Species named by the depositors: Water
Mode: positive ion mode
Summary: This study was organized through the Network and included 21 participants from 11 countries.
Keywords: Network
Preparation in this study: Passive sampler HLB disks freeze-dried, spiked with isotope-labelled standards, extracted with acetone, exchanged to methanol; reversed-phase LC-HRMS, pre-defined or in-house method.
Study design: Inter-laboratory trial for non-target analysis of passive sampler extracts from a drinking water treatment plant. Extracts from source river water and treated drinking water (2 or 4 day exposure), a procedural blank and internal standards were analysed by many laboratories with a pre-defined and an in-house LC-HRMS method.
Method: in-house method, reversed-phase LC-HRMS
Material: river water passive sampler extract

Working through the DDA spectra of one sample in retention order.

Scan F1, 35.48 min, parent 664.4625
strong (>30%): 57.0707 [C4H9+] 89.0602 [C4H9O2+] 133.0859 [C6H13O3+]
medium (5-30%): 87.0446 [C4H7O2+] 100.1123 121.0649 [C8H9O+] 147.0802 [C10H11O+] 165.0908 [C10H13O2+] 177.1119 [C8H17O4+] 233.1896 [C16H25O+] 277.2158 [C18H29O2+] 495.2638
weak (<5%): 131.0705 [C6H11O3+] 149.0963
Result: Likely formula C34H62O11 ([M+NH4]+, ion C34H66NO11+).
Structure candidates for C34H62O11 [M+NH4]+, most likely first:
- 0.48 Oxtoxynol-10, CC(C)(C)CC(C)(C)c1ccc(OCCOCCOCCOCCOCCOCCOCCOCCOCCOCCO)cc1
- 0.10 CCCCCCCCc1ccc(OCCOCCOCCOCCOCCOCCOCCOCCOCCOCCO)cc1
- 0.42 something else

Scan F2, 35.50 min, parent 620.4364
strong (>30%): 57.0708 [C4H9+] 89.0602 [C4H9O2+] 133.0859 [C6H13O3+]
medium (5-30%): 87.0446 [C4H7O2+] 121.0650 [C8H9O+] 147.0804 [C10H11O+] 165.0910 [C10H13O2+] 177.1126 [C8H17O4+] 233.1897 [C16H25O+] 277.2159 [C18H29O2+]
weak (<5%): 90.0636 131.0702 149.0960 278.2190
Result: Likely formula C32H58O10 ([M+NH4]+, ion C32H62NO10+).
Structure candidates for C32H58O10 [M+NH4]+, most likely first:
- 0.48 Igepal CA, CC(C)(C)CC(C)(C)c1ccc(OCCOCCOCCOCCOCCOCCOCCOCCOCCO)cc1
- 0.10 CCCCCCCCc1ccc(OCCOCCOCCOCCOCCOCCOCCOCCOCCO)cc1
- 0.42 something else

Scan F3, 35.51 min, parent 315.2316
strong (>30%): 81.0705 [C6H9+] 93.0703 [C7H9+] 135.1167 [C10H15+ loss of C11H16O2] 193.1223 [C12H17O2+ loss of C9H14] 259.1689 [C17H23O2+ loss of C4H8] 315.2316 [C21H31O2+ (precursor)]
medium (5-30%): 107.0857 [C8H11+] 109.1015 [C8H13+] 123.1169 [C9H15+ loss of C12H16O2] 181.1220 [C11H17O2+ loss of C10H14] 194.1256 207.1384 [C13H19O2+ loss of C8H12] 233.1529 [C15H21O2+ loss of C6H10] 235.1688 [C15H23O2+ loss of C6H8]
Result: Likely formula C21H30O2 ([M+H]+, ion C21H31O2+).
Structure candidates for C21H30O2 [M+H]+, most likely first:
- 0.21 delta9-Tetrahydrocannabinol, CCCCCc1cc(O)c2c(c1)OC(C)(C)C1CCC(C)=CC21
- 0.19 Cannabidiol, C=C(C)C1CCC(C)=CC1c1c(O)cc(CCCCC)cc1O
- 0.04 Isotetrahydrocannabinol, C=C(C)C1CCC2(C)CC1c1c(O)cc(CCCCC)cc1O2
- 0.04 C=C(C)C1CCC=C(C)C1c1c(O)cc(CCCCC)cc1O
- 0.04 CC=CC1CCC(C)=CC1c1c(O)cc(CCCCC)cc1O
- 0.48 something else

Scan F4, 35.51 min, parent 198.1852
strong (>30%): 198.1855 [C12H24NO+ (precursor)]
weak (<5%): 55.0548 [C4H7+ loss of C8H17NO] 83.0860 [C6H11+ loss of C6H13NO] 84.0449 [C4H6NO+ loss of C8H18] 95.0085 158.1541 [C9H20NO+ loss of C3H4]
Result: Likely formula C12H23NO ([M+H]+, ion C12H24NO+).

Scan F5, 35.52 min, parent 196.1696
strong (>30%): 196.1695 [C12H22NO+ (precursor)]
weak (<5%): 69.0703 [C5H9+ loss of C7H13NO] 81.0704 [C6H9+ loss of C6H13NO] 84.0446 [C4H6NO+ loss of C8H16] 95.0858 [C7H11+ loss of C5H11NO]
Result: Likely formula C12H21NO ([M+H]+, ion C12H22NO+).
Structure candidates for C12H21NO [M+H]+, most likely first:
- 0.10 Cornifronin A, CCCCC(C)C=C(C)C=CC(N)=O
- 0.04 1-azacyclotridec-3-en-2-one, O=C1C=CCCCCCCCCCN1
- 0.86 something else
